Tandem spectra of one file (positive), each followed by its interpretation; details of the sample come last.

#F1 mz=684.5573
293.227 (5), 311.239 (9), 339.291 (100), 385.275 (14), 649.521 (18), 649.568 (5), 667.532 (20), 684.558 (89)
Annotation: Lipid: DG 18:1_22:6 (C43H70O5, [M+NH4]+). Double-bond positions are not determined. tR 7.5 min.
Assigned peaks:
  293.227: C22H29+
  311.239: C22H31O+
  339.291: C21H39O3+
  385.275: C25H37O3+
  649.521: C43H69O4+ loss of H2O + NH3
  667.532: C43H71O5+ loss of NH3
  684.558: precursor

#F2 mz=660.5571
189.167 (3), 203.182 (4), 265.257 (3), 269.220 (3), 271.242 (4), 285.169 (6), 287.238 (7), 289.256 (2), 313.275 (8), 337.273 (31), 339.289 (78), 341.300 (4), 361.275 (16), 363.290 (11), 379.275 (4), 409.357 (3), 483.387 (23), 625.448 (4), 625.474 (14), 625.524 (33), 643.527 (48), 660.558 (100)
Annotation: [M+NH4]+ of DG 38:5, C41H70O5 (rule-based lipid annotation). tR 7.5 min.
Assigned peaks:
  271.242: C20H31+
  285.169: C15H25O5+
  287.238: C20H31O+
  313.275: C19H37O3+
  337.273: C21H37O3+
  339.289: C21H39O3+
  361.275: C23H37O3+
  363.290: C23H39O3+
  625.524: C41H69O4+ loss of H2O + NH3
  660.558: precursor

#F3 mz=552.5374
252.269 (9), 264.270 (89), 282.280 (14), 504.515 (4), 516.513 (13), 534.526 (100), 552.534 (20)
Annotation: Head-group and chain ions give ceramide: Cer 18:1;O2/17:0, C35H69NO3, [M+H]+. Double-bond positions are not determined. tR 7.0 min.
Assigned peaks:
  252.269: C17H34N+
  264.270: C18H34N+
  282.280: C18H36NO+
  516.513: C35H66NO+ loss of 2 H2O
  534.526: C35H68NO2+ loss of H2O
  552.534: precursor

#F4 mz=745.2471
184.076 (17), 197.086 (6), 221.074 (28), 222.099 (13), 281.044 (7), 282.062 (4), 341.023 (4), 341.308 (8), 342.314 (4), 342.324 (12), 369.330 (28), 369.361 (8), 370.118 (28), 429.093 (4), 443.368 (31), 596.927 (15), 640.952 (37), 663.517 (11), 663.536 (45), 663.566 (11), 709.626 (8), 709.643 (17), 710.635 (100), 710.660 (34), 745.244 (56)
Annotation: Unassigned. tR 8.8 min.

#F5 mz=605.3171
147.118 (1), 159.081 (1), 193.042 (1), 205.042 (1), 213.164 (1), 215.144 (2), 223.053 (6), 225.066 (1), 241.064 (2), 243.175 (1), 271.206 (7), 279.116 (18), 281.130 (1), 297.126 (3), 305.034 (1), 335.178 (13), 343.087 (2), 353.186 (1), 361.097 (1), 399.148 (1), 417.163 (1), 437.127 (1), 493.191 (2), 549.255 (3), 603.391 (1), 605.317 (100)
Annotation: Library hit: Bis (2,4-di-tert-butylphenyl) pentaerythritol diphosphite; C33H50O6P2; [M+H]+; CC(C)(C)c1ccc(OP2OCC3(CO2)COP(Oc2ccc(C(C)(C)C)cc2C(C)(C)C)OC3)c(C(C)(C)C)c1. tR 7.2 min.
Assigned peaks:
  159.081: C11H11O+
  213.164: C16H21+
  215.144: C15H19O+
  223.053: C11H12O3P+
  243.175: C17H23O+
  271.206: C19H27O+
  279.116: C15H20O3P+
  605.317: precursor

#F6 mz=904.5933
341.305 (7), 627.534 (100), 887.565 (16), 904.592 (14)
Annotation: C47H87NO13P+; most likely C47H83O13P as [M+NH4]+. No structure assigned. (p = 0.99). tR 5.8 min.
Assigned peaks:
  341.305: C21H41O3+
  627.534: C41H71O4+
  887.565: C47H84O13P+ loss of NH3
  904.592: precursor

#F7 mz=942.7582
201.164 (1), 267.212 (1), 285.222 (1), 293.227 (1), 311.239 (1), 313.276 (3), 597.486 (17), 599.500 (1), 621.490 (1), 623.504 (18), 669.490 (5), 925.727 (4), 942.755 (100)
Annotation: [M+NH4]+ of TG 58:11, C61H96O6 (rule-based lipid annotation). Only the total of carbons and double bonds is known. tR 9.9 min.
Assigned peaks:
  201.164: C15H21+
  267.212: C20H27+
  285.222: C20H29O+
  311.239: C22H31O+
  313.276: C19H37O3+
  597.486: C39H65O4+
  621.490: C41H65O4+
  623.504: C41H67O4+
  669.490: C45H65O4+
  925.727: C61H97O6+ loss of NH3
  942.755: precursor

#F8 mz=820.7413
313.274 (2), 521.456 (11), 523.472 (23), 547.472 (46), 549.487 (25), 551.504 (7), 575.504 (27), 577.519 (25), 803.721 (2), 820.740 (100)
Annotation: Level 3: TG 48:2 | C51H94O6 | [M+NH4]+. Sum composition; the individual chains are not resolved. tR 10.1 min.
Assigned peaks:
  313.274: C19H37O3+
  521.456: C33H61O4+
  523.472: C33H63O4+
  547.472: C35H63O4+
  549.487: C35H65O4+
  551.504: C35H67O4+
  575.504: C37H67O4+
  577.519: C37H69O4+
  820.740: precursor

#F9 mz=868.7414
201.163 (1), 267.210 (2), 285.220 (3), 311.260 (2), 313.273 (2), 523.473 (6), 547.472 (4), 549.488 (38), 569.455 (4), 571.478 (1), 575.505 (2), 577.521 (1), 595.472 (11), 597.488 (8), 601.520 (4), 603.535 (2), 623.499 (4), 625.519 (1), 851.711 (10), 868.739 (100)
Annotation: Lipid: TG 52:6 (C55H94O6, [M+NH4]+). Sum composition; the individual chains are not resolved. tR 9.9 min.
Assigned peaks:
  267.210: C20H27+
  311.260: C19H35O3+
  523.473: C33H63O4+
  547.472: C35H63O4+
  549.488: C35H65O4+
  575.505: C37H67O4+
  595.472: C39H63O4+
  597.488: C39H65O4+
  601.520: C39H69O4+
  603.535: C39H71O4+
  851.711: C55H95O6+ loss of NH3
  868.739: precursor

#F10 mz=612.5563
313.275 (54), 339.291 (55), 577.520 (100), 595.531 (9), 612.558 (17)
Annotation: DG 16:0_18:1, C37H70O5, [M+NH4]+; diacylglycerol by its class-specific fragments. Double-bond positions are not determined. tR 8.0 min.
Assigned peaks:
  313.275: C19H37O3+
  339.291: C21H39O3+
  577.520: C37H69O4+ loss of H2O + NH3
  595.531: C37H71O5+ loss of NH3
  612.558: precursor

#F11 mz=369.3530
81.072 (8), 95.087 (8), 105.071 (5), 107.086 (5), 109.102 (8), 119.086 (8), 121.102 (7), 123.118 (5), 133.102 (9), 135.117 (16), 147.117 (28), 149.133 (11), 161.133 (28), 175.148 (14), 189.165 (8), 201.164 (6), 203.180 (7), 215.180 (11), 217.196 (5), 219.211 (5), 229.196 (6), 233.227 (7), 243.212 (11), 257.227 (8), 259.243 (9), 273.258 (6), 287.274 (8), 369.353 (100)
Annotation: Ion formula C27H45+; adduct and structure open. (p = 1.00). tR 10.6 min.
Assigned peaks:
  95.087: C7H11+
  105.071: C8H9+
  107.086: C8H11+
  109.102: C8H13+
  119.086: C9H11+
  121.102: C9H13+
  123.118: C9H15+
  133.102: C10H13+
  135.117: C10H15+
  147.117: C11H15+
  149.133: C11H17+
  161.133: C12H17+
  175.148: C13H19+ loss of C14H26
  189.165: C14H21+ loss of C13H24
  201.164: C15H21+ loss of C12H24
  203.180: C15H23+ loss of C12H22
  215.180: C16H23+ loss of C11H22
  217.196: C16H25+ loss of C11H20
  219.211: C16H27+ loss of C11H18
  229.196: C17H25+ loss of C10H20
  233.227: C17H29+ loss of C10H16
  243.212: C18H27+ loss of C9H18
  257.227: C19H29+ loss of C8H16
  259.243: C19H31+ loss of C8H14
  273.258: C20H33+ loss of C7H12
  287.274: C21H35+ loss of C6H10
  369.353: precursor

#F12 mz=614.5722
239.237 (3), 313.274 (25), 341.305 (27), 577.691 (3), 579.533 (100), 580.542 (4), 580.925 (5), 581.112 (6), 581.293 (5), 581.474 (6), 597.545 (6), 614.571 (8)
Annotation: diacylglycerol; DG 16:0_18:0; C37H72O5; [M+NH4]+. Branching and the place of the chain on the backbone are not determined. tR 8.4 min.
Assigned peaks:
  313.274: C19H37O3+
  341.305: C21H41O3+
  597.545: C37H73O5+ loss of NH3
  614.571: precursor

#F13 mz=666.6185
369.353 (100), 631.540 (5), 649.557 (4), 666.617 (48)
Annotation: CE 18:2, C45H76O2, [M+NH4]+; cholesteryl ester by its class-specific fragments. tR 12.6 min.
Assigned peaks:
  369.353: C27H45+
  666.617: precursor

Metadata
Run type: pooled QC
Project: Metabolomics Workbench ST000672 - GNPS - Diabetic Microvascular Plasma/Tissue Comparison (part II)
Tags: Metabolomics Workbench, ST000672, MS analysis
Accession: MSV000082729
